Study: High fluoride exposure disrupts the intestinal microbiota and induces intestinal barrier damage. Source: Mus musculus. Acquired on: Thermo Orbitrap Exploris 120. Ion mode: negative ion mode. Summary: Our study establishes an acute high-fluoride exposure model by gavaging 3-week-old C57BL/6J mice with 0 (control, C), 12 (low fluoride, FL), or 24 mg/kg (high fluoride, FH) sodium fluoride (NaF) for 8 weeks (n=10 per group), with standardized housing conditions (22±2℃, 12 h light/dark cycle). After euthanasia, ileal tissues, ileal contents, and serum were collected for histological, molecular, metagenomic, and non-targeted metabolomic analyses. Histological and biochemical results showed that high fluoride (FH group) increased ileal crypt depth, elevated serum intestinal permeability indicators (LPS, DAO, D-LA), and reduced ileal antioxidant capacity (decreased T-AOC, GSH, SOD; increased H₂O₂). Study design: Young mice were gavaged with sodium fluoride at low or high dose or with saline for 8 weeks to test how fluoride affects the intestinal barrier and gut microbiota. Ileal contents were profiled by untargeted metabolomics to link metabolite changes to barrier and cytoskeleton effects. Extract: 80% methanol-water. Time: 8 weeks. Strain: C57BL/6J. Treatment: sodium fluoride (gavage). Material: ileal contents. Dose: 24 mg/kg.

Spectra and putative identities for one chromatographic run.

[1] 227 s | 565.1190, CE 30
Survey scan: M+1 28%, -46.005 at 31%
{"peaks": {"85.029": [100, "C4H5O2-"],"129.019": [40, "C5H5O4-"],"147.030": [26, "C5H7O5-"],"339.123": [25, "C20H19O5-"],"197.045": [24, "C9H9O5-"],"193.050": [22, "C10H9O4-"],"111.009": [14, "C5H3O3-"],"191.019": [12, "C6H7O7-"],"324.100": 9,"265.071": [8, "C13H13O6-"],"173.009": [7, "C6H5O6-"],"89.024": [7, "C3H5O3-"],"464.258": 6,"327.071": [6, "C14H15O9-"],"175.040": [4, "C10H7O3-"],"119.035": [4, "C4H7O4-"],"446.245": 4}}
Annotation: Composition C25H25O15-; not identified further. Class: Organooxygen compounds.

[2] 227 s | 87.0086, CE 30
{"peaks": {"87.009": [100, "precursor"],"43.019": [7, "C2H3O- (loss of CO2)"],"41.003": [2, "C2HO- (loss of CH2O2)"],"65.923": 1}}
Annotation: Composition C3H3O3-; not identified further.

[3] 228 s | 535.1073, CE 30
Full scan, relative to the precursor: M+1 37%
{"peaks": {"85.029": [100, "C4H5O2-"],"129.019": [42, "C5H5O4-"],"147.029": [26, "C5H7O5-"],"193.050": [24, "C10H9O4-"],"167.035": [22, "C8H7O4-"],"191.019": [17, "C6H7O7-"],"111.009": [13, "C5H3O3-"],"173.009": [7, "C6H5O6-"],"235.061": [7, "C12H11O5-"],"175.039": [6, "C10H7O3-"],"57.035": [6, "C3H5O-"],"297.063": 5}}
Annotation: C24H23O14-; most likely C24H24O14 as [M-H]-. No structure assigned. Class: Organooxygen compounds.
Structure candidates for C24H24O14 [M-H]-, most likely first: COc1cc(C=CC(=O)OC(C(=O)O)C(O)C(O)C(OC(=O)c2ccc(O)c(OC)c2)C(=O)O)ccc1O (in silico) (0.06); COc1cc(C=CC(=O)OC(C(O)C(=O)O)C(O)C(OC(=O)c2ccc(O)c(OC)c2)C(=O)O)ccc1O (in silico) (0.03); COc1cc(C=CC(=O)OC(C(=O)O)C(O)C(OC(=O)c2ccc(O)c(OC)c2)C(O)C(=O)O)ccc1O (in silico) (0.03); not listed (0.88)

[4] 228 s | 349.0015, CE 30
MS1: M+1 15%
{"peaks": {"269.045": [100, "C15H9O5- (loss of SO3)"]}}
Annotation: C15H9O8S-; most likely C15H10O8S as [M-H]-. No structure assigned.

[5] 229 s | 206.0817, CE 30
{"peaks": {"164.071": [100, "C9H10NO2- (loss of C2H2O)"],"206.082": [46, "precursor"],"58.030": [25, "C2H4NO- (loss of C9H8O2)"],"91.055": [23, "C7H7- (piece *Cc1ccccc1)"],"147.045": [23, "C9H7O2- (piece *C(Cc1ccccc1)C(=O)O)"],"166.000": 19,"70.030": [12, "C3H4NO- (loss of C8H8O2)"],"161.044": 11,"80.965": 8,"79.957": 7,"73.030": 5}}
Annotation: Level 2: N-acetylphenylalanine | C11H13NO3 | [M-H]- | CC(=O)NC(Cc1ccccc1)C(=O)O. (Carboxylic acids and derivatives)

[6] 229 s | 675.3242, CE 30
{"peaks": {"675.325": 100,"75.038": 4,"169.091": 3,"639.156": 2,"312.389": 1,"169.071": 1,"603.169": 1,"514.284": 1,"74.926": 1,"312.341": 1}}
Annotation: No annotation.

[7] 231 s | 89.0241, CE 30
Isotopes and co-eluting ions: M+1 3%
{"peaks": {"89.024": [100, "precursor"],"43.019": [14, "C2H3O- (loss of CH2O2)"],"59.014": [2, "C2H3O2- (loss of CH2O)"],"41.003": [2, "C2HO- (loss of CH4O2)"],"71.014": [1, "C3H3O2- (loss of H2O)"]}}
Annotation: Composition C3H5O3-; not identified further.

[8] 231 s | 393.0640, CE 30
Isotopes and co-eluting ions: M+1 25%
{"peaks": {"393.064": [100, "precursor"],"313.107": [99, "C18H17O5- (loss of SO3)"]}}
Annotation: Composition C18H17O8S-; not identified further.

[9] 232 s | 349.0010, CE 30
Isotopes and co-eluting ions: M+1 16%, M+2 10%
{"peaks": {"269.045": [100, "C15H9O5- (loss of SO3)"],"349.001": [16, "precursor"],"124.007": 7}}
Annotation: C15H9O8S-; most likely C15H10O8S as [M-H]-. No structure assigned.

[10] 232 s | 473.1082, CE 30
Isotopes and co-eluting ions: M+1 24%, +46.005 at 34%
{"peaks": {"269.045": [100, "C15H9O5-"],"268.037": [48, "C15H8O5-•"],"473.110": [20, "precursor"],"311.055": [13, "C17H11O6- (loss of C6H10O5)"],"291.065": [4, "C18H11O4- (loss of C5H10O7)"]}}
Annotation: Composition C23H21O11-; not identified further.

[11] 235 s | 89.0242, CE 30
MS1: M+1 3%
{"peaks": {"89.024": [100, "precursor"],"43.019": [15, "C2H3O- (loss of CH2O2)"],"59.014": [2, "C2H3O2- (loss of CH2O)"],"41.003": [1, "C2HO- (loss of CH4O2)"],"71.014": [1, "C3H3O2- (loss of H2O)"],"87.009": 1}}
Annotation: Composition C3H5O3-; not identified further.

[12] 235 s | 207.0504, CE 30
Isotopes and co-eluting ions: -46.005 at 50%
{"peaks": {"161.045": [100, "C6H9O5- (loss of CH2O2)"],"79.957": 62,"168.015": 61,"73.029": [28, "C3H5O2- (loss of C4H6O5)"],"80.965": 23,"59.014": [17, "C2H3O2- (loss of C5H8O5)"],"133.051": [14, "C5H9O4- (loss of C2H2O3)"],"121.030": 8,"152.849": 7,"140.093": 6,"89.024": [6, "C3H5O3- (loss of C4H6O4)"],"51.905": 6}}
Annotation: Composition C7H11O7-; not identified further.

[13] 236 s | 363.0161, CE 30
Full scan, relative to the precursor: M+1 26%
{"peaks": {"283.060": [100, "C16H11O5- (loss of SO3)"],"268.037": 5}}
Annotation: C16H11O8S-; most likely C16H12O8S as [M-H]-. No structure assigned.

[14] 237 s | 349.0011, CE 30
{"peaks": {"269.045": [100, "C15H9O5- (loss of SO3)"],"349.002": [10, "precursor"]}}
Annotation: C15H9O8S-; most likely C15H10O8S as [M-H]-. No structure assigned.

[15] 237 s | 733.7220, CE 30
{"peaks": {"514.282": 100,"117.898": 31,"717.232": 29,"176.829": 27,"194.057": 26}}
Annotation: Not annotated.

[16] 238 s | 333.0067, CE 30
{"peaks": {"253.050": [100, "C15H9O4- (loss of SO3)"],"333.007": [12, "precursor"]}}
Annotation: C15H9O7S-; most likely C15H10O7S as [M-H]-. No structure assigned.
Structure candidates for C15H10O7S [M-H]-, most likely first: Daidzein 4'-sulfate, O=c1c(-c2ccc(OS(=O)(=O)O)cc2)coc2cc(O)ccc12 (0.10); [3-(4-hydroxyphenyl)-4-oxochromen-7-yl] hydrogen sulfate, O=c1c(-c2ccc(O)cc2)coc2cc(OS(=O)(=O)O)ccc12 (0.03); not listed (0.87)

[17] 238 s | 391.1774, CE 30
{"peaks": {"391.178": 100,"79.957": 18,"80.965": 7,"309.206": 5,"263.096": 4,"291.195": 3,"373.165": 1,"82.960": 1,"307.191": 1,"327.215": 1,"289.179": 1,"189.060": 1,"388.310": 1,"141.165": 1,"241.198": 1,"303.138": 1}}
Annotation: No confident match or formula.

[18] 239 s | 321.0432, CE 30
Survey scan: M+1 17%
{"peaks": {"321.043": [100, "precursor"],"241.086": [39, "C15H13O3- (loss of SO3)"],"121.029": [6, "C7H5O2-"],"79.957": 6,"80.965": [3, "HO3S-"]}}
Annotation: Composition C15H13O6S-; not identified further.

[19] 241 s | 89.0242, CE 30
{"peaks": {"89.024": [100, "precursor"],"43.019": [15, "C2H3O- (loss of CH2O2)"],"59.014": [2, "C2H3O2- (loss of CH2O)"],"41.003": [2, "C2HO- (loss of CH4O2)"],"71.014": [1, "C3H3O2- (loss of H2O)"]}}
Annotation: Composition C3H5O3-; not identified further.

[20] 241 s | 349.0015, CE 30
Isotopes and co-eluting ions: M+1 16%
{"peaks": {"269.045": [100, "C15H9O5- (loss of SO3)"],"349.001": [18, "precursor"]}}
Annotation: C15H9O8S-; most likely C15H10O8S as [M-H]-. No structure assigned.

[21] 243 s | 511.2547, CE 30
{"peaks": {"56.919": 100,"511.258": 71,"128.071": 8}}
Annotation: Unknown.

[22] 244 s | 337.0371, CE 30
{"peaks": {"257.081": [100, "C15H13O4- (loss of SO3)"],"337.038": [88, "precursor"],"79.957": 4}}
Annotation: C15H13O7S-; most likely C15H14O7S as [M-H]-. No structure assigned.
